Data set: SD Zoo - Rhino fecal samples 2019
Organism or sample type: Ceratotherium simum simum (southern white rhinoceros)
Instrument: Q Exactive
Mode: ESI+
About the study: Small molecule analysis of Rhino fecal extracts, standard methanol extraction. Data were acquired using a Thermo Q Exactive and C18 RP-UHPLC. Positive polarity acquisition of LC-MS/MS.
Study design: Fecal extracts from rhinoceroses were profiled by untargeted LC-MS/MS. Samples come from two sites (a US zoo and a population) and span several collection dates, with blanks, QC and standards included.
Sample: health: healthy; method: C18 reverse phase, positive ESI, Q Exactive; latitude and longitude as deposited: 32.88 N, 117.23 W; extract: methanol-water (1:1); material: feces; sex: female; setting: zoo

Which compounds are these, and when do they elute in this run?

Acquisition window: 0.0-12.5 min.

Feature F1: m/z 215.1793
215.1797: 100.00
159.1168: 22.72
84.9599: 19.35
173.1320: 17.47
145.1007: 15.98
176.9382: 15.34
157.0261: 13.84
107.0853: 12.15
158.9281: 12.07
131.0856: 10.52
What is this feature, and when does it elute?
Ion formula C16H23+; adduct and structure open. It comes off at 353 s.
Peaks: 107.0853 C8H11+; 131.0856 C10H11+ (C6H12 lost); 145.1007 C11H13+ (C5H10 lost); 159.1168 C12H15+ (C4H8 lost); 173.1320 C13H17+ (C3H6 lost); 215.1797 precursor

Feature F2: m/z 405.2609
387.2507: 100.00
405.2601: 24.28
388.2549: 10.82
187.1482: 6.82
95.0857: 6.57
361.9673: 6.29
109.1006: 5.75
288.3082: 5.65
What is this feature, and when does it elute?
Likely formula C22H38O5 ([M+Na]+, ion C22H38NaO5+). Class: Fatty Acyls. It comes off at 385 s.
Structure candidates for C22H38O5 [M+Na]+, most likely first: 7% CCCCCCC=CC1C(CC=CCCC(O)(O)C(=O)O)CCC1COC; 4% 15(R)-15-methyl Prostaglandin F2-alpha methyl ester, CCCCCC(C)(O)C=CC1C(O)CC(O)C1CC=CCCCC(=O)OC; 4% CCCC(C)(C)CCC=CC1CCC(=O)C1CCCCCC(O)(O)C(=O)O; 3% 16,16-dimethyl Prostaglandin E1, CCCCC(C)(C)C(O)C=CC1C(O)CC(=O)C1CCCCCCC(=O)O; 82% none of these
Peaks: 95.0857 C7H11+; 109.1006 C8H13+; 187.1482 C14H19+; 387.2507 C22H36NaO4+ (H2O lost); 405.2601 precursor

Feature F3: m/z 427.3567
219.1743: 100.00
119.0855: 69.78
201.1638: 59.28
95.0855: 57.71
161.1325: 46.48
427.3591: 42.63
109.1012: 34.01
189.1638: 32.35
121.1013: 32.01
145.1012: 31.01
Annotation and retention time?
Ion formula C29H47O2+; adduct and structure open. Class: Prenol lipids. It comes off at 351 s.
Peaks: 95.0855 C7H11+; 109.1012 C8H13+; 119.0855 C9H11+; 121.1013 C9H13+; 145.1012 C11H13+; 161.1325 C12H17+; 189.1638 C14H21+; 201.1638 C15H21+; 219.1743 C15H23O+; 427.3591 precursor

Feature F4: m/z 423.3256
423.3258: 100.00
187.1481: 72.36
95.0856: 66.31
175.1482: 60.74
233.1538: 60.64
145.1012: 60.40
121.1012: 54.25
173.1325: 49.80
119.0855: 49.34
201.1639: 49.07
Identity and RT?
Ion formula C29H43O2+; adduct and structure open. It comes off at 347 s.
Peaks: 95.0856 C7H11+; 119.0855 C9H11+; 121.1012 C9H13+; 145.1012 C11H13+; 173.1325 C13H17+; 175.1482 C13H19+; 187.1481 C14H19+; 201.1639 C15H21+; 233.1538 C15H21O2+; 423.3258 precursor

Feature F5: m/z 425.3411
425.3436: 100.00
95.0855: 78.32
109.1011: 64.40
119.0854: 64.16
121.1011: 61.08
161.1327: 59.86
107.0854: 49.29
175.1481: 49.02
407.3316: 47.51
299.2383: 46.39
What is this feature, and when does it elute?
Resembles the [M+H]+ spectrum of a known compound (CC(=CCCC(C)C1CCC2(C)C3=CCC4C(C)(C)C(=O)CCC4(C)C3CCC12C)C(=O)O, m/z 455.3520); the precursor differs by -CH2O. (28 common, 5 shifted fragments) Likely C29H44O2, observed as [M+H]+. Treat the relationship as a lead only. It comes off at 378 s.
Peaks: 95.0855 C7H11+; 107.0854 C8H11+; 109.1011 C8H13+; 119.0854 C9H11+; 121.1011 C9H13+; 161.1327 C12H17+; 175.1481 C13H19+; 407.3316 C29H43O+ (H2O lost); 425.3436 precursor

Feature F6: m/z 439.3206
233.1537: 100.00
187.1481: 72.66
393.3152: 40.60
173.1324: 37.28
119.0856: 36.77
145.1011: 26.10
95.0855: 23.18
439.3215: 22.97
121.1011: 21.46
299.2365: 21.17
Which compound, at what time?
Ion formula C29H43O3+; adduct and structure open. It comes off at 372 s.
Peaks: 95.0855 C7H11+; 119.0856 C9H11+; 121.1011 C9H13+; 145.1011 C11H13+; 173.1324 C13H17+; 187.1481 C14H19+; 233.1537 C15H21O2+; 299.2365 C21H31O+; 393.3152 C28H41O+ (CH2O2 lost); 439.3215 precursor

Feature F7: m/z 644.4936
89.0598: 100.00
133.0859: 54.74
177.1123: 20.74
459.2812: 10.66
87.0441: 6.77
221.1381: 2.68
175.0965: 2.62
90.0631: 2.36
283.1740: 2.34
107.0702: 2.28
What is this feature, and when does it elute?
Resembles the [M+NH4]+ spectrum of Polidocanol (CCCCCCCCCCCCOCCOCCOCCOCCOCCOCCOCCOCCOCCO, m/z 600.4681); the precursor differs by +C2H4O. (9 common, 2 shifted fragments) That gives C32H66O11 ([M+NH4]+). The formula is firmer than the structure. It comes off at 397 s.
Peaks: 87.0441 C4H7O2+; 89.0598 C4H9O2+; 107.0702 C4H11O3+; 133.0859 C6H13O3+; 175.0965 C8H15O4+; 177.1123 C8H17O4+; 221.1381 C10H21O5+; 459.2812 C20H43O11+

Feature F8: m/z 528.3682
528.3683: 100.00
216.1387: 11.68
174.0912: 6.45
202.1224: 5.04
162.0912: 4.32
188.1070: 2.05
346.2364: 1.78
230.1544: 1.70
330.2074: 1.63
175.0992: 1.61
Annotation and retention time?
Tentative composition C32H50NO5+. It comes off at 319 s.
Peaks: 162.0912 C10H12NO+; 174.0912 C11H12NO+; 175.0992 C11H13NO+•; 188.1070 C12H14NO+; 202.1224 C13H16NO+; 216.1387 C14H18NO+; 230.1544 C15H20NO+; 330.2074 C20H28NO3+; 528.3683 precursor

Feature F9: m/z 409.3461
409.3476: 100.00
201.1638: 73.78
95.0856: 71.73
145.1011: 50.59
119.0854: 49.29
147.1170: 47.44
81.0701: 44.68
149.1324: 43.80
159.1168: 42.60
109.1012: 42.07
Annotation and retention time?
Ion formula C29H45O+; adduct and structure open. It comes off at 352 s.
Peaks: 81.0701 C6H9+; 95.0856 C7H11+; 109.1012 C8H13+; 119.0854 C9H11+; 145.1011 C11H13+; 147.1170 C11H15+; 149.1324 C11H17+; 159.1168 C12H15+; 201.1638 C15H21+; 409.3476 precursor

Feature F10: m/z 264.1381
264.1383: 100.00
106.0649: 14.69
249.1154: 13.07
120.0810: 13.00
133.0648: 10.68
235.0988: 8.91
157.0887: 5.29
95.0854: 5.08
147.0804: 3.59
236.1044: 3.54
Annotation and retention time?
Ion formula C18H18NO+; adduct and structure open. It comes off at 329 s.
Peaks: 95.0854 C7H11+; 106.0649 C7H8N+; 120.0810 C8H10N+; 133.0648 C9H9O+; 147.0804 C10H11O+; 157.0887 C11H11N+•; 235.0988 C16H13NO+•; 249.1154 C17H15NO+•; 264.1383 precursor

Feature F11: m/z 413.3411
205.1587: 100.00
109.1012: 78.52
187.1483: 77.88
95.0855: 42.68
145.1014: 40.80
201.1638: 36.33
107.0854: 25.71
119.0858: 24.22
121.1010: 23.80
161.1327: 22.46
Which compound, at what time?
Tentative composition C28H45O2+. It comes off at 347 s.
Peaks: 95.0855 C7H11+; 107.0854 C8H11+; 109.1012 C8H13+; 119.0858 C9H11+; 121.1010 C9H13+; 145.1014 C11H13+; 161.1327 C12H17+; 187.1483 C14H19+; 201.1638 C15H21+; 205.1587 C14H21O+

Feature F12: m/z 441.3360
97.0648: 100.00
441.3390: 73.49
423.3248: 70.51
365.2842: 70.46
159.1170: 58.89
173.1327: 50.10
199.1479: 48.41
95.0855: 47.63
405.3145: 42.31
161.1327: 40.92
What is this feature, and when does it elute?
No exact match. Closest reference: Asiatic Acid, CC1CCC2(C(=O)O)CCC3(C)C(=CCC4C5(C)CC(O)C(O)C(C)(CO)C5CCC43C)C2C1C ([M+H-H2O]+ 471.3469), shifted by -30.0106 (-CH2O). 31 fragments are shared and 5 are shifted. Ion formula C29H45O3+. The link is tentative. It comes off at 404 s.
Peaks: 95.0855 C7H11+; 159.1170 C12H15+; 161.1327 C12H17+; 173.1327 C13H17+; 199.1479 C15H19+; 405.3145 C29H41O+ (2 H2O lost); 423.3248 C29H43O2+ (H2O lost); 441.3390 precursor
